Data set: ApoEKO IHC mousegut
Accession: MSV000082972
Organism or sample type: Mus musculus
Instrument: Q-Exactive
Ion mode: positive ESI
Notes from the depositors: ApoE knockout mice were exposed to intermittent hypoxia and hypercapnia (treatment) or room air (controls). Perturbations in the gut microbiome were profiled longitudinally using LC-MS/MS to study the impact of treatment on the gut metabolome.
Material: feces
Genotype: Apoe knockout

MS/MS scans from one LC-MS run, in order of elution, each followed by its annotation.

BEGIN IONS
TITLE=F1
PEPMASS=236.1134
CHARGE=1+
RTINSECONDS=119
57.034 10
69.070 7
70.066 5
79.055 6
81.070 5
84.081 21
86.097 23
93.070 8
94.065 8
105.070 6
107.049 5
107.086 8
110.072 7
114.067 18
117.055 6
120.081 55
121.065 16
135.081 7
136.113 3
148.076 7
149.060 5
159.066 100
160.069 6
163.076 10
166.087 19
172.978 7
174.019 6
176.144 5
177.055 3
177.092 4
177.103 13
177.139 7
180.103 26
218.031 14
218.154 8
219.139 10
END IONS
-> Composition C9H18NO6+; not identified further. Confidence 0.98.
Annotated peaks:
159.066: C7H11O4+ (C2H7NO2 lost)
121.065: C8H9O+ (CH9NO5 lost)
117.055: C5H9O3+ (C4H9NO3 lost)
107.086: C8H11+ (CH7NO6 lost)
107.049: C7H7O+ (C2H11NO5 lost)
105.070: C8H9+ (CH9NO6 lost)
93.070: C7H9+ (C2H9NO6 lost)
81.070: C6H9+ (C3H9NO6 lost)
79.055: C6H7+ (C3H11NO6 lost)
69.070: C5H9+ (C4H9NO6 lost)
57.034: C3H5O+ (C6H13NO5 lost)

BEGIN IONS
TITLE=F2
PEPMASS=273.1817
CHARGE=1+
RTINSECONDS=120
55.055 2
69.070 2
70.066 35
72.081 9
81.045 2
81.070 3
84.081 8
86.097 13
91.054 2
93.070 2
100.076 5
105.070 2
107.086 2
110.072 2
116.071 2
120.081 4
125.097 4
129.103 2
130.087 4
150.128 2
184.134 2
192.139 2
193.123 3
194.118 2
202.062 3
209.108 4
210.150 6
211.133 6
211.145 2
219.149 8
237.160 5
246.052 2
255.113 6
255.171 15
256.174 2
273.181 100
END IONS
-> Ion formula probably C13H25N2O4+. Confidence 0.78.
Annotated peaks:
273.181: C13H25N2O4+ (precursor)
255.171: C13H23N2O3+ (H2O lost)
237.160: C13H21N2O2+ (2 H2O lost)
219.149: C13H19N2O+ (3 H2O lost)
211.145: C11H19N2O2+ (C2H6O2 lost)
211.133: C12H19O3+ (CH6N2O lost)
210.150: C12H20NO2+ (CH5NO2 lost)
194.118: C11H16NO2+ (C2H9NO2 lost)
193.123: C12H17O2+ (CH8N2O2 lost)
192.139: C12H18NO+ (CH7NO3 lost)
184.134: C10H18NO2+ (C3H7NO2 lost)
150.128: C10H16N+ (C3H9NO4 lost)
130.087: C6H12NO2+ (C7H13NO2 lost)
129.103: C6H13N2O+ (C7H12O3 lost)
125.097: C8H13O+ (C5H12N2O3 lost)
120.081: C8H10N+ (C5H15NO4 lost)
116.071: C5H10NO2+ (C8H15NO2 lost)
107.086: C8H11+ (C5H14N2O4 lost)
105.070: C8H9+ (C5H16N2O4 lost)
100.076: C5H10NO+ (C8H15NO3 lost)
93.070: C7H9+ (C6H16N2O4 lost)
91.054: C7H7+ (C6H18N2O4 lost)
86.097: C5H12N+ (C8H13NO4 lost)
84.081: C5H10N+ (C8H15NO4 lost)
81.070: C6H9+ (C7H16N2O4 lost)
81.045: C4H5N2+ (C9H20O4 lost)
72.081: C4H10N+
70.066: C4H8N+
69.070: C5H9+
55.055: C4H7+

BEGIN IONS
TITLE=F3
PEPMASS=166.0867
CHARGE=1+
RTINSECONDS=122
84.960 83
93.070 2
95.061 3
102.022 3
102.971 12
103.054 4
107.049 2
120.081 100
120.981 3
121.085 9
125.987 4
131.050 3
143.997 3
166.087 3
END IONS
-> Composition C9H12NO2+; not identified further. May be an in-source fragment. Confidence 1.00.
Annotated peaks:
166.087: C9H12NO2+ (precursor)
120.081: C8H10N+ (CH2O2 lost)
103.054: C8H7+ (CH5NO2 lost)

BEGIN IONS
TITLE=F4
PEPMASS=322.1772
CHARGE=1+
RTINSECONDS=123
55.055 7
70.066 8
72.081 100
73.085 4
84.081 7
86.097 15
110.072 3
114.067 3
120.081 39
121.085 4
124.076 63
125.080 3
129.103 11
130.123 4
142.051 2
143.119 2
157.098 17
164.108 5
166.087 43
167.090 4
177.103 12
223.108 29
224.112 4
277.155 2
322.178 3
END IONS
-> C16H24N3O4+; most likely C16H23N3O4 as [M+H]+. No structure assigned. Confidence 1.00.
Structure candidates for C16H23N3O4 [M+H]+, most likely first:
Val-Gly-Phe, CC(C)C(N)C(=O)NCC(=O)NC(Cc1ccccc1)C(=O)O: 0.48
not listed: 0.52
Annotated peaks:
322.178: C16H24N3O4+ (precursor)
223.108: C11H15N2O3+ (C5H9NO lost)
177.103: C10H13N2O+ (C6H11NO3 lost)
166.087: C9H12NO2+ (C7H12N2O2 lost)
164.108: C10H14NO+ (C6H10N2O3 lost)
157.098: C7H13N2O2+ (C9H11NO2 lost)
129.103: C6H13N2O+ (C10H11NO3 lost)
124.076: C7H10NO+ (C9H14N2O3 lost)
120.081: C8H10N+
86.097: C5H12N+
84.081: C5H10N+
72.081: C4H10N+
70.066: C4H8N+
55.055: C4H7+

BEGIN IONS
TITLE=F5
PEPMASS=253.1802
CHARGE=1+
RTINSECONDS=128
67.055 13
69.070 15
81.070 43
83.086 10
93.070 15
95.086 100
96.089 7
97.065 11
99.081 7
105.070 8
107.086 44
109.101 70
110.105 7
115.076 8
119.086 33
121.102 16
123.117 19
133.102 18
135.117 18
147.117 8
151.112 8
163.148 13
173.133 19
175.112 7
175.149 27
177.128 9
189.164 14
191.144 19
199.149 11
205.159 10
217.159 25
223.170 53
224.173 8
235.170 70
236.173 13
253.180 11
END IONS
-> C15H25O3+; most likely C15H24O3 as [M+H]+. No structure assigned. Confidence 0.88.
Annotated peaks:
253.180: C15H25O3+ (precursor)
235.170: C15H23O2+ (H2O lost)
223.170: C14H23O2+ (CH2O lost)
217.159: C15H21O+ (2 H2O lost)
205.159: C14H21O+ (CH4O2 lost)
199.149: C15H19+ (3 H2O lost)
191.144: C13H19O+ (C2H6O2 lost)
189.164: C14H21+ (CH2O2 + H2O lost)
177.128: C12H17O+ (C3H8O2 lost)
175.149: C13H19+ (C2H6O3 lost)
175.112: C12H15O+ (C3H10O2 lost)
173.133: C13H17+ (C2H8O3 lost)
163.148: C12H19+ (C3H6O3 lost)
151.112: C10H15O+ (C5H10O2 lost)
147.117: C11H15+ (C4H10O3 lost)
135.117: C10H15+ (C5H10O3 lost)
133.102: C10H13+ (C5H12O3 lost)
123.117: C9H15+ (C6H10O3 lost)
121.102: C9H13+ (C6H12O3 lost)
119.086: C9H11+ (C6H14O3 lost)
115.076: C6H11O2+ (C9H14O lost)
109.101: C8H13+ (C7H12O3 lost)
107.086: C8H11+ (C7H14O3 lost)
105.070: C8H9+ (C7H16O3 lost)
99.081: C6H11O+ (C9H14O2 lost)
97.065: C6H9O+ (C9H16O2 lost)
95.086: C7H11+ (C8H14O3 lost)
93.070: C7H9+ (C8H16O3 lost)
83.086: C6H11+ (C9H14O3 lost)
81.070: C6H9+ (C9H16O3 lost)
69.070: C5H9+ (C10H16O3 lost)
67.055: C5H7+ (C10H18O3 lost)

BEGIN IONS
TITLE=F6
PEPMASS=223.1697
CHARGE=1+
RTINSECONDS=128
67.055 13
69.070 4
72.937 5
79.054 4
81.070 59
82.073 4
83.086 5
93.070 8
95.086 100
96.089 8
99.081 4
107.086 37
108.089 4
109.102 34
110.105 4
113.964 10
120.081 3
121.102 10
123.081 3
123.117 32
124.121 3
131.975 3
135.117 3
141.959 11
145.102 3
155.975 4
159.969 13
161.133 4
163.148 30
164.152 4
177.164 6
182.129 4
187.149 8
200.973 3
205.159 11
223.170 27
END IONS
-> Composition C14H23O2+; not identified further. Confidence 1.00. Possibly an in-source product of F5.
Annotated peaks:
223.170: C14H23O2+ (precursor)
205.159: C14H21O+ (H2O lost)
187.149: C14H19+ (2 H2O lost)
177.164: C13H21+ (CH2O2 lost)
163.148: C12H19+ (C2H4O2 lost)
161.133: C12H17+ (C2H6O2 lost)
123.117: C9H15+ (C5H8O2 lost)
121.102: C9H13+ (C5H10O2 lost)
109.102: C8H13+ (C6H10O2 lost)
107.086: C8H11+ (C6H12O2 lost)
95.086: C7H11+ (C7H12O2 lost)
93.070: C7H9+ (C7H14O2 lost)
83.086: C6H11+ (C8H12O2 lost)
81.070: C6H9+ (C8H14O2 lost)
69.070: C5H9+ (C9H14O2 lost)
67.055: C5H7+ (C9H16O2 lost)

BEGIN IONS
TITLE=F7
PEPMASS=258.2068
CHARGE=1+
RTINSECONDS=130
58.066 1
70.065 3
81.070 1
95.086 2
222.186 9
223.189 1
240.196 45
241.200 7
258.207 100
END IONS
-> C14H28NO3+; most likely C14H27NO3 as [M+H]+. No structure assigned. Confidence 0.95.
Structure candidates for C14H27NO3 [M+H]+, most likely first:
CC1NC(CCCCCCCC(=O)O)CCC1O: 0.21
not listed: 0.79
Annotated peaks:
258.207: C14H28NO3+ (precursor)
240.196: C14H26NO2+ (H2O lost)
222.186: C14H24NO+ (2 H2O lost)
95.086: C7H11+ (C7H17NO3 lost)
70.065: C4H8N+ (C10H20O3 lost)

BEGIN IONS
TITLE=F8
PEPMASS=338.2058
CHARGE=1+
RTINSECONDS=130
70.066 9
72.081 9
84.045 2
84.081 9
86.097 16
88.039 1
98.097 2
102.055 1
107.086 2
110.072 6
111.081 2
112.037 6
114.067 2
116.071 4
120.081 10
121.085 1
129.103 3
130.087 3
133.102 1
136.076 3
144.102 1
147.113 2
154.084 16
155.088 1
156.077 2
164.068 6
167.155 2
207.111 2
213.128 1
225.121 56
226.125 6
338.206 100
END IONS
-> C15H29N3NaO4+; most likely C15H29N3O4 as [M+Na]+. No structure assigned. Confidence 0.96.
Annotated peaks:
338.206: C15H29N3NaO4+ (precursor)
225.121: C9H18N2NaO3+ (C6H11NO lost)
164.068: C7H11NNaO2+ (C8H18N2O2 lost)
154.084: C6H13NNaO2+ (C9H16N2O2 lost)
136.076: C8H10NO+
130.087: C6H12NO2+
129.103: C6H13N2O+
120.081: C8H10N+
116.071: C5H10NO2+
112.037: C3H7NNaO2+
110.072: C5H8N3+
86.097: C5H12N+
84.081: C5H10N+
72.081: C4H10N+
70.066: C4H8N+

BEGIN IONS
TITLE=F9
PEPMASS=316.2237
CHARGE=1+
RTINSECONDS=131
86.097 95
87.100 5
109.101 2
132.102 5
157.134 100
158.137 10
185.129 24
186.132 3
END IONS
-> C15H30N3O4+; most likely C15H29N3O4 as [M+H]+. No structure assigned. Confidence 1.00.
Structure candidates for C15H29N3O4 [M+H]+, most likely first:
Ala-Ile-Ile, CCC(C)C(NC(=O)C(NC(=O)C(C)N)C(C)CC)C(=O)O: 0.08
Ala-Ile-Leu, CCC(C)C(NC(=O)C(C)N)C(=O)NC(CC(C)C)C(=O)O: 0.06
Ala-Leu-Ile, CCC(C)C(NC(=O)C(CC(C)C)NC(=O)C(C)N)C(=O)O: 0.05
Ala-Leu-Leu, CC(C)CC(NC(=O)C(CC(C)C)NC(=O)C(C)N)C(=O)O: 0.03
not listed: 0.78
Annotated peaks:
185.129: C9H17N2O2+ (C6H13NO2 lost)
157.134: C8H17N2O+ (C7H13NO3 lost)
132.102: C6H14NO2+ (C9H16N2O2 lost)
86.097: C5H12N+

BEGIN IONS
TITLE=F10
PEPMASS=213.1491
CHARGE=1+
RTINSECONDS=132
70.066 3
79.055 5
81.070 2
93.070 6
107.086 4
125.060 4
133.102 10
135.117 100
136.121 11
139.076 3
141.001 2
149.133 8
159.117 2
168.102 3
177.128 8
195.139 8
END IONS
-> Composition C12H21O3+; not identified further. Confidence 1.00.
Annotated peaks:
195.139: C12H19O2+ (H2O lost)
177.128: C12H17O+ (2 H2O lost)
149.133: C11H17+ (CH2O2 + H2O lost)
135.117: C10H15+ (C2H6O3 lost)
133.102: C10H13+ (C2H8O3 lost)
125.060: C7H9O2+ (C5H12O lost)
107.086: C8H11+ (C4H10O3 lost)
93.070: C7H9+ (C5H12O3 lost)
79.055: C6H7+ (C6H14O3 lost)

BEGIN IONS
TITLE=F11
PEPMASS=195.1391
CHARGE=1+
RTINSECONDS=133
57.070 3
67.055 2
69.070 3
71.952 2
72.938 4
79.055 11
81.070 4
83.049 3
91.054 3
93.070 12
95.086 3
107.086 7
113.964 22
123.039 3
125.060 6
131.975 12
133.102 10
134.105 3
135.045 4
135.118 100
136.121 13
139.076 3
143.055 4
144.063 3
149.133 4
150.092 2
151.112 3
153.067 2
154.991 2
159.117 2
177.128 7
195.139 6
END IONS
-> Composition C12H19O2+; not identified further. Confidence 1.00.
Annotated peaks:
195.139: C12H19O2+ (precursor)
177.128: C12H17O+ (H2O lost)
149.133: C11H17+ (CH2O2 lost)
135.118: C10H15+ (C2H4O2 lost)
133.102: C10H13+ (C2H6O2 lost)
125.060: C7H9O2+ (C5H10 lost)
107.086: C8H11+ (C4H8O2 lost)
93.070: C7H9+ (C5H10O2 lost)
79.055: C6H7+ (C6H12O2 lost)

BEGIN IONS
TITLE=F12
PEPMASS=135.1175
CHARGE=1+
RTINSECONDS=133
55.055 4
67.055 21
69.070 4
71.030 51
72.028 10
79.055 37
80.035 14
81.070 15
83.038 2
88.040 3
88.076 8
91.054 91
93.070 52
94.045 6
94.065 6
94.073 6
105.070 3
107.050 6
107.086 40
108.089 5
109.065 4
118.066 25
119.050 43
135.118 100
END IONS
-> Composition C10H15+; not identified further. Confidence 0.97.
Annotated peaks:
135.118: C10H15+ (precursor)
107.086: C8H11+ (C2H4 lost)
93.070: C7H9+ (C3H6 lost)
91.054: C7H7+ (C3H8 lost)
81.070: C6H9+ (C4H6 lost)
79.055: C6H7+ (C4H8 lost)
69.070: C5H9+ (C5H6 lost)
67.055: C5H7+ (C5H8 lost)
55.055: C4H7+ (C6H8 lost)
